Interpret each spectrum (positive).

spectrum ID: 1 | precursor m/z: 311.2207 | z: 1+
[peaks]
311.2205: 0.380 precursor
293.2102: 1.000 C18H29O3+ (loss of H2O)
275.2001: 0.378 C18H27O2+ (loss of 2 H2O)
151.1114: 0.278 C10H15O+
109.1011: 0.415 C8H13+
99.0803: 0.351 C6H11O+
95.0854: 0.486 C7H11+
81.0698: 0.344 C6H9+
71.0855: 0.317 C5H11+
67.0543: 0.267 C5H7+
//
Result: The ion is C18H31O4+. May be an in-source fragment. Confidence 1.00. Eluted at 294 s.

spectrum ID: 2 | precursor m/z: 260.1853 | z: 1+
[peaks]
241.1988: 0.055
155.1428: 0.078 C10H19O+ from *C(=O)CCCCCCCCC
106.0498: 1.000 C3H8NO3+
95.0854: 0.080 C7H11+
88.0392: 0.113 C3H6NO2+
85.1011: 0.061 C6H13+ from *CCCCCC
81.0698: 0.065 C6H9+
71.0855: 0.106 C5H11+ from *CCCCC
60.0446: 0.243 C2H6NO+
57.0701: 0.064 C4H9+ from *CCCC
//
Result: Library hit: Ser-C10:0; C13H25NO4; [M+H]+; CCCCCCCCCC(=O)NC(CO)C(=O)O. Eluted at 295 s.

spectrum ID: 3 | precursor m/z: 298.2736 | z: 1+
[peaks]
298.2735: 1.000 precursor
175.0962: 0.038
158.1173: 0.027 C8H16NO2+
129.0908: 0.021 C7H13O2+
125.0959: 0.015 C8H13O+
111.0803: 0.030 C7H11O+
107.0489: 0.014 C7H7O+
97.1011: 0.012 C7H13+
83.0854: 0.054 C6H11+
58.0653: 0.105 C3H8N+
//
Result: The ion is C18H36NO2+. Confidence 0.99. Eluted at 295 s.

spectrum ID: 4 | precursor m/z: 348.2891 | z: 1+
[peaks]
348.2892: 1.000 precursor
257.2303: 0.021
256.2267: 0.203 C15H30NO2+ (loss of C7H8)
111.0439: 0.009
95.0855: 0.009
92.0574: 0.013
91.0541: 0.384 C7H7+
83.0854: 0.013
58.0653: 0.130 C3H8N+
55.0545: 0.011
//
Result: Ion C22H38NO2+, likely [M]+ of C22H38NO2; structure open. Confidence 0.96. Eluted at 295 s.
Structure candidates for C22H38NO2 [M]+, most likely first: C[N+](C)(CCCCCCCCCCCCC(=O)O)Cc1ccccc1 (in silico) 19%; not listed 81%

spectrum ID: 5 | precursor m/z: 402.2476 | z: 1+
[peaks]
384.2380: 0.493 C20H34NO6+ (loss of H2O)
298.2372: 0.463 C17H32NO3+
280.2268: 0.442 C17H30NO2+
226.2161: 0.837 C14H28NO+
189.1119: 0.893 C9H17O4+
175.0963: 0.769 C8H15O4+
125.0959: 0.750 C8H13O+
111.0803: 0.491 C7H11O+
97.1011: 0.597 C7H13+
83.0854: 1.000 C6H11+
//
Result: Ion C20H36NO7+, likely [M+H]+ of C20H35NO7; structure open. Confidence 0.97. Eluted at 298 s.

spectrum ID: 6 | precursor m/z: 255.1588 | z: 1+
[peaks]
255.1583: 0.219 precursor
196.1411: 0.081
195.1377: 1.000 C12H19O2+ (loss of C2H4O2)
151.1479: 0.087 C11H19+
149.1323: 0.100 C11H17+
139.0751: 0.161 C8H11O2+
135.1166: 0.080 C10H15+
109.1010: 0.164 C8H13+
95.0853: 0.105 C7H11+
57.0701: 0.118 C4H9+
//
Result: The ion is C14H23O4+. Confidence 0.99. Eluted at 299 s.

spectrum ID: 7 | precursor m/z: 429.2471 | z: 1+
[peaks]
429.2472: 1.000 precursor
241.1430: 0.310 C13H21O4+
227.1273: 0.311 C12H19O4+
203.1274: 0.635 C10H19O4+
189.1118: 0.637 C9H17O4+
139.1115: 0.690 C9H15O+
125.0959: 0.879 C8H13O+
121.1010: 0.542 C9H13+
97.1010: 0.859 C7H13+
81.0698: 0.320 C6H9+
//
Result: The ion is C22H37O8+. Confidence 0.98. Eluted at 301 s.

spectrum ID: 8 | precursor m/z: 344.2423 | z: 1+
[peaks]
326.2319: 0.988 C18H32NO4+ (loss of H2O)
226.2160: 0.998 C14H28NO+
189.1117: 0.240 C9H17O4+
170.1172: 1.000 C9H16NO2+
156.1016: 0.324 C8H14NO2+
153.1271: 0.221 C10H17O+
125.0959: 0.329 C8H13O+
107.0853: 0.201 C8H11+
97.1010: 0.297 C7H13+
83.0854: 0.259 C6H11+
//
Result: The ion is C18H34NO5+. Confidence 0.92. Eluted at 302 s.

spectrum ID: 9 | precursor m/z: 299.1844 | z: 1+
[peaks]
153.1271: 0.333 C10H17O+
147.0649: 0.135 C6H11O4+
135.1166: 0.303 C10H15+
129.0544: 0.418 C6H9O3+
111.0439: 1.000 C6H7O2+
101.0596: 0.584 C5H9O2+
97.0647: 0.092 C6H9O+
83.0490: 0.167 C5H7O+
69.0699: 0.159 C5H9+
55.0545: 0.126 C4H7+
//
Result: The ion is C16H27O5+. Confidence 1.00. Eluted at 304 s.

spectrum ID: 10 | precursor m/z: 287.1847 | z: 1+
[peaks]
147.0649: 0.167 C6H11O4+
129.0544: 0.316 C6H9O3+
123.1166: 0.202 C9H15+
113.0595: 0.671 C6H9O2+
111.0439: 0.279 C6H7O2+
101.0596: 0.368 C5H9O2+
99.0439: 1.000 C5H7O2+
81.0698: 0.358 C6H9+
71.0491: 0.136 C4H7O+
67.0543: 0.156 C5H7+
//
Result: The ion is C15H27O5+. Confidence 0.93. Eluted at 306 s.

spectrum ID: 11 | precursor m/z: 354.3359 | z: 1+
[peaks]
354.3358: 1.000 precursor
200.2005: 0.062 C12H26NO+
156.1461: 0.034
155.1427: 0.621 C10H19O+
99.0803: 0.147 C6H11O+
95.0854: 0.024
91.0540: 0.019
85.0646: 0.049 C5H9O+
81.0697: 0.025 C6H9+
71.0855: 0.098 C5H11+
//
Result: Ion formula probably C22H44NO2+. Confidence 0.56. Eluted at 306 s.

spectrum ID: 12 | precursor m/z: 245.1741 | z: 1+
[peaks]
245.1742: 1.000 precursor
189.1118: 0.326
181.1583: 0.425 C12H21O+ (loss of CH2O2 + H2O)
173.1321: 0.302 C13H17+ (loss of H8O4)
163.1478: 0.717 C12H19+ (loss of CH6O4)
125.0959: 0.455 C8H13O+
107.0853: 0.289 C8H11+
97.1010: 0.503 C7H13+
83.0854: 0.393 C6H11+
81.0698: 0.309 C6H9+
//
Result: Brassylic acid, C13H24O4, [M+H]+, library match (level 2). SMILES O=C(O)CCCCCCCCCCCC(=O)O Shorthand FA 13:1;O2. The spectrum does not place double bonds or branches. Class: Lipids and lipid-like molecules > Fatty Acyls. Eluted at 306 s.

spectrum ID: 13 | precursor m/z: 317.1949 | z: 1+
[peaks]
281.1744: 0.186 C16H25O4+ (loss of 2 H2O)
226.2162: 0.344
171.1377: 0.451 C10H19O2+
153.1272: 0.591 C10H17O+
147.0650: 0.368 C6H11O4+
135.1167: 0.380 C10H15+
129.0544: 0.778 C6H9O3+
111.0439: 1.000 C6H7O2+
101.0596: 0.744 C5H9O2+
91.0541: 0.499 C7H7+
//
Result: The ion is C16H29O6+. Confidence 1.00. Eluted at 308 s.

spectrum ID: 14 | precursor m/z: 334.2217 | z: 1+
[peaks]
299.1847: 0.579 C16H27O5+ (loss of H2O + NH3)
281.1741: 0.327 C16H25O4+ (loss of 2 H2O + NH3)
183.1742: 0.316 C12H23O+
171.1377: 0.890 C10H19O2+
153.1272: 0.861 C10H17O+
147.0650: 0.875 C6H11O4+
135.1166: 0.473 C10H15+
129.0544: 0.974 C6H9O3+
111.0439: 1.000 C6H7O2+
101.0596: 0.746 C5H9O2+
//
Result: The ion is C16H32NO6+. Confidence 1.00. Eluted at 308 s.

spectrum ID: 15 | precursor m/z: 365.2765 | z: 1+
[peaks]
365.2768: 1.000 precursor
308.2747: 0.049
307.2715: 0.465 C17H36N2NaO+ (loss of C2H2O2)
303.2406: 0.014
263.2172: 0.032
262.2138: 0.336 C15H29NNaO+
241.2351: 0.017
240.2319: 0.220 C15H30NO+
127.0559: 0.009
126.0524: 0.396 C4H9NNaO2+
//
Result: [M+Na]+ of C19H38N2O3: Lauramidopropyl betaine, CCCCCCCCCCCC(=O)NCCC[N+](C)(C)CC(=O)[O-], or an isomer much like it. Likely class: Carboxylic acids and derivatives. Confidence 0.93. Eluted at 308 s.
Structure candidates for C19H38N2O3 [M+Na]+, most likely first: Lauramidopropyl betaine, CCCCCCCCCCCC(=O)NCCC[N+](C)(C)CC(=O)[O-] 93%; not listed 7%

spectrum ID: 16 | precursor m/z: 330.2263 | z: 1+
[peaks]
312.2169: 0.305 C17H30NO4+ (loss of H2O)
273.2057: 0.506 C15H29O4+ (loss of C2H3NO)
240.2318: 0.378 C15H30NO+ (loss of C2H2O4)
114.0549: 0.231 C5H8NO2+
95.0854: 0.299 C7H11+
84.0807: 1.000 C5H10N+
83.0854: 0.415 C6H11+
81.0698: 0.231 C6H9+
71.0855: 0.245 C5H11+
69.0699: 0.221 C5H9+
//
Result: Ion formula probably C17H32NO5+. Confidence 0.78. Eluted at 308 s.

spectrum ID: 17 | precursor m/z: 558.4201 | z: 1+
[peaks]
541.3943: 0.024
291.2164: 0.021
233.1744: 0.078 C12H25O4+
175.1327: 0.224 C9H19O3+
117.0908: 0.508 C6H13O2+
115.0753: 0.044 C6H11O2+
101.0961: 0.018
99.0803: 0.027
59.0493: 1.000 C3H7O+
57.0337: 0.074 C3H5O+
//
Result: Best structure, with high confidence: PPG (9), CC(O)COC(C)COC(C)COC(C)COC(C)COC(C)COC(C)COC(C)COC(C)CO (C27H56O10, [M+NH4]+). Confidence 0.97. Eluted at 309 s.
Structure candidates for C27H56O10 [M+NH4]+, most likely first: PPG (9), CC(O)COC(C)COC(C)COC(C)COC(C)COC(C)COC(C)COC(C)COC(C)CO 97%; not listed 3%

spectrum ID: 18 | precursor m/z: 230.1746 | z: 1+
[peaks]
155.1428: 0.223 C10H19O+ from *C(=O)CCCCCCCCC
137.1323: 0.041 C10H17+ (loss of C2H7NO3)
109.1011: 0.050
95.0854: 0.171 C7H11+
85.1011: 0.179 C6H13+ from *CCCCCC
81.0698: 0.156 C6H9+
76.0392: 1.000 C2H6NO2+
71.0855: 0.289 C5H11+ from *CCCCC
67.0543: 0.066 C5H7+
57.0701: 0.169 C4H9+ from *CCCC
//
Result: Putatively Gly-C10:0 (C12H23NO3, [M+H]+): CCCCCCCCCC(=O)NCC(=O)O. Eluted at 310 s.

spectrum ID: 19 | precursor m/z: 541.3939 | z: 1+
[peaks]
233.1743: 0.027 C12H25O4+
189.1118: 0.029
175.1326: 0.121 C9H19O3+
125.0959: 0.034
117.0908: 0.378 C6H13O2+
115.0752: 0.038 C6H11O2+
95.0854: 0.023
83.0855: 0.023
59.0493: 1.000 C3H7O+
57.0337: 0.070 C3H5O+
//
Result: Neutral formula C27H56O10 ([M+H]+); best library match PPG (9), SMILES CC(O)COC(C)COC(C)COC(C)COC(C)COC(C)COC(C)COC(C)COC(C)CO. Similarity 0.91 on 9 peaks. Eluted at 310 s.

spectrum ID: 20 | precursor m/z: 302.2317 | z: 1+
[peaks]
267.1952: 1.000 C16H27O3+ (loss of H2O + NH3)
240.1955: 0.541 C14H26NO2+ (loss of C2H6O2)
203.1792: 0.604 C15H23+ (loss of CH9NO4)
147.0650: 0.511 C6H11O4+
129.0544: 0.565 C6H9O3+
111.0439: 0.472 C6H7O2+
101.0596: 0.563 C5H9O2+
95.0854: 0.590 C7H11+
83.0854: 0.707 C6H11+
81.0698: 0.865 C6H9+
//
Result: The ion is C16H32NO4+. Confidence 0.97. Eluted at 310 s.

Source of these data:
Source given for the study: built environment
MS platform: Q Exactive
Preparation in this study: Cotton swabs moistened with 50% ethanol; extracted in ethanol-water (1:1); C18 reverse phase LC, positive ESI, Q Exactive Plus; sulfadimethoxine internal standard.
Extract: 50% ethanol
Method: C18 positive ESI Q Exactive Plus
Setting: research building
Surface location: stair_handrail
Material: metal surface swab
Study: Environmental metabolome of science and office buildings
